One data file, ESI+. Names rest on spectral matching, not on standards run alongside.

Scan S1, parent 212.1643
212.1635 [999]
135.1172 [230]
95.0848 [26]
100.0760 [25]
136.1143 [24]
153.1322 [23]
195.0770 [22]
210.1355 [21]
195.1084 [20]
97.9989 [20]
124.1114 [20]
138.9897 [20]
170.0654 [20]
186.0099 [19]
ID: Composition C12H22NO2+; not identified further. (p = 0.97). Elutes at 237 s.
Peak assignments: 95.0848 C7H11+ loss of C5H11NO2; 100.0760 C5H10NO+ loss of C7H12O; 124.1114 C8H14N+ loss of C4H8O2; 135.1172 C10H15+ loss of C2H7NO2; 212.1635 C12H22NO2+ (precursor)

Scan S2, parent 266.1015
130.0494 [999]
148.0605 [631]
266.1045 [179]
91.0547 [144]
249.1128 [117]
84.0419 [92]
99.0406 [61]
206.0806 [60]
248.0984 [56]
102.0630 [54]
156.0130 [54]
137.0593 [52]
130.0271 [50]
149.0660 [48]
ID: Likely formula C13H15NO5 ([M+H]+, ion C13H16NO5+). Likely class: Carboxylic acids and derivatives. (p = 0.98). Elutes at 115 s.
Peak assignments: 91.0547 C7H7+ loss of C6H9NO5; 130.0494 C5H8NO3+ loss of C8H8O2; 137.0593 C8H9O2+ loss of C5H7NO3; 148.0605 C5H10NO4+ loss of C8H6O; 206.0806 C11H12NO3+ loss of C2H4O2; 266.1045 C13H16NO5+ (precursor)
Structure candidates for C13H15NO5 [M+H]+, most likely first: N-Phenylacetylglutamic acid, O=C(O)CCC(NC(=O)Cc1ccccc1)C(=O)O (22%); none of these (78%)

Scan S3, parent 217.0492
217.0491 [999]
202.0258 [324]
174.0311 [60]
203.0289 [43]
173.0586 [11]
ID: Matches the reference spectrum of Bergapten. Formula C12H8O4, ion [M+H]+, structure COc1c2ccoc2cc2oc(=O)ccc12. (Phenylpropanoids and polyketides / Coumarins and derivatives). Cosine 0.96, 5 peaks. Elutes at 258 s.
Peak assignments: 173.0586 C11H9O2+ loss of CO2; 217.0491 C12H9O4+ (precursor)

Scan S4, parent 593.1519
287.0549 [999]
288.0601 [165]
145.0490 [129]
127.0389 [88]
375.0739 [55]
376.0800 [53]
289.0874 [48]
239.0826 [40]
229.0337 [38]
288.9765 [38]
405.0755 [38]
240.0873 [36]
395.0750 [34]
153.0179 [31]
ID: Level 3: C27H28O15 | [M+H]+ | CC(O)(CC(=O)O)CC(=O)OCC1OC(Oc2c(-c3ccc(O)cc3)oc3cc(O)cc(O)c3c2=O)C(O)C(O)C1O or isomer. Belongs to Lipids and lipid-like molecules > Saccharolipids. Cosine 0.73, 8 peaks. Elutes at 174 s.
Peak assignments: 127.0389 C6H7O3+; 145.0490 C6H9O4+; 287.0549 C15H11O6+

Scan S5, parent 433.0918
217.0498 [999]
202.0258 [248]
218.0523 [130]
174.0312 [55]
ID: Composition C24H17O8+; not identified further. (p = 1.00). Elutes at 261 s.
Peak assignments: 217.0498 C12H9O4+

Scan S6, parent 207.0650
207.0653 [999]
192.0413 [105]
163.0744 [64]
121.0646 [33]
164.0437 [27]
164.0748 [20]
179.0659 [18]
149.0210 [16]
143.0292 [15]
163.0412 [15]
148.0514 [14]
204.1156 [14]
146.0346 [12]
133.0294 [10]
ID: Likely formula C11H10O4 ([M+H]+, ion C11H11O4+). Likely class: Coumarins and derivatives. (p = 0.90). Elutes at 246 s.
Peak assignments: 121.0646 C8H9O+ loss of C3H2O3; 163.0744 C10H11O2+ loss of CO2; 207.0653 C11H11O4+ (precursor)
Structure candidates for C11H10O4 [M+H]+, most likely first: Citropten, COc1cc(OC)c2ccc(=O)oc2c1 (26%); Scoparone, COc1cc2ccc(=O)oc2cc1OC (3%); none of these (71%)

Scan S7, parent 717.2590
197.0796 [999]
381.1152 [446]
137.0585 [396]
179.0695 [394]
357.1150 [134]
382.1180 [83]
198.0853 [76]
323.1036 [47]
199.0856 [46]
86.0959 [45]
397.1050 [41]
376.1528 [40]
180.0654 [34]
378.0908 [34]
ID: Composition C32H45O18+; not identified further. (p = 0.99). Elutes at 118 s.
Peak assignments: 137.0585 C8H9O2+; 179.0695 C10H11O3+; 197.0796 C10H13O4+; 323.1036 C23H15O2+; 357.1150 C16H21O9+; 381.1152 C18H21O9+
Structure candidates for C16H22O9 [2M+H]+, most likely first: COc1ccc(CCC(=O)O)c(OC2OC(CO)C(O)C(O)C2O)c1 (30%); COc1c(CCC(=O)O)cccc1OC1OC(CO)C(O)C(O)C1O (5%); none of these (65%)

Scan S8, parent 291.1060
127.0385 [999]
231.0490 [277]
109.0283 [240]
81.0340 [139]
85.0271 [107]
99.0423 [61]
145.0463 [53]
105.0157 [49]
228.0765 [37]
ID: Composition C12H19O8+; not identified further. Likely class: Organooxygen compounds. (p = 1.00). Elutes at 81 s.
Peak assignments: 81.0340 C5H5O+; 85.0271 C4H5O2+; 109.0283 C6H5O2+ loss of C6H14O6; 127.0385 C6H7O3+ loss of C6H12O5; 231.0490 C9H11O7+ loss of C3H8O
Structure candidates for C12H20O9 [M+H-H2O]+, most likely first: CC(C)OC1OC(COC(=O)CC(=O)O)C(O)C(O)C1O (in silico) (18%); none of these (82%)

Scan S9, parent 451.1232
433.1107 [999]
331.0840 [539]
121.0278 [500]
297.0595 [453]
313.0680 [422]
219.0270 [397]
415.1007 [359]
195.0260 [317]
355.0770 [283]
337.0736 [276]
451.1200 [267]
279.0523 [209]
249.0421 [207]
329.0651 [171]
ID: Likely formula C21H22O11 ([M+H]+, ion C21H23O11+). (p = 0.95). Elutes at 112 s.
Peak assignments: 121.0278 C7H5O2+; 219.0270 C11H7O5+; 297.0595 C13H13O8+ loss of C8H10O3; 313.0680 C17H13O6+ loss of C4H10O5; 329.0651 C17H13O7+ loss of C4H10O4; 337.0736 C12H17O11+ loss of C9H6; 415.1007 C21H19O9+ loss of 2 H2O; 433.1107 C21H21O10+ loss of H2O; 451.1200 C21H23O11+ (precursor)
Structure candidates for C21H22O11 [M+H]+, most likely first: 6C-glucosyl-2-hydroxynaringenin, O=C(CC(=O)c1c(O)cc(O)c(C2OC(CO)C(O)C(O)C2O)c1O)c1ccc(O)cc1 (41%); O=C1CC(O)(c2ccc(O)cc2)Oc2c1c(O)cc(O)c2C1OC(CO)C(O)C(O)C1O (8%); none of these (51%)

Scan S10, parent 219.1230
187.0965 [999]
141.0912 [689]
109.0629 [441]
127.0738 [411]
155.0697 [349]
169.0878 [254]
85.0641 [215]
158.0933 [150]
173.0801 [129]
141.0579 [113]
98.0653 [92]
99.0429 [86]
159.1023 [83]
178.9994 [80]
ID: Likely formula C10H18O5 ([M+H]+, ion C10H19O5+). (p = 0.95). Elutes at 170 s.
Peak assignments: 85.0641 C5H9O+ loss of C5H10O4; 99.0429 C5H7O2+ loss of C5H12O3; 127.0738 C7H11O2+ loss of C3H8O3; 141.0912 C8H13O2+ loss of C2H6O3; 155.0697 C8H11O3+ loss of C2H8O2; 159.1023 C8H15O3+ loss of C2H4O2; 173.0801 C8H13O4+ loss of C2H6O; 187.0965 C9H15O4+ loss of CH4O

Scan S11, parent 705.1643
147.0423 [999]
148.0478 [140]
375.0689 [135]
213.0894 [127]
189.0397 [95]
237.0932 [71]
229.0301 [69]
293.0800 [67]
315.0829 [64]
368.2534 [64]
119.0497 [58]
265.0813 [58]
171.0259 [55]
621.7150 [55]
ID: Precursor ion composition C29H33F3N2O13P+; no structure assigned. Elutes at 188 s.

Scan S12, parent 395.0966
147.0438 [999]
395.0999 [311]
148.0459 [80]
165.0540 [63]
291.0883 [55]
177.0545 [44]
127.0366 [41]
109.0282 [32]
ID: Composition C18H19O10+; not identified further. May be an in-source fragment. (p = 0.99). Elutes at 182 s.
Peak assignments: 147.0438 C9H7O2+; 165.0540 C9H9O3+; 177.0545 C10H9O3+; 395.0999 C18H19O10+ (precursor)

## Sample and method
Organism or sample type: Citrus medica
Instrument: maXis 4G
Run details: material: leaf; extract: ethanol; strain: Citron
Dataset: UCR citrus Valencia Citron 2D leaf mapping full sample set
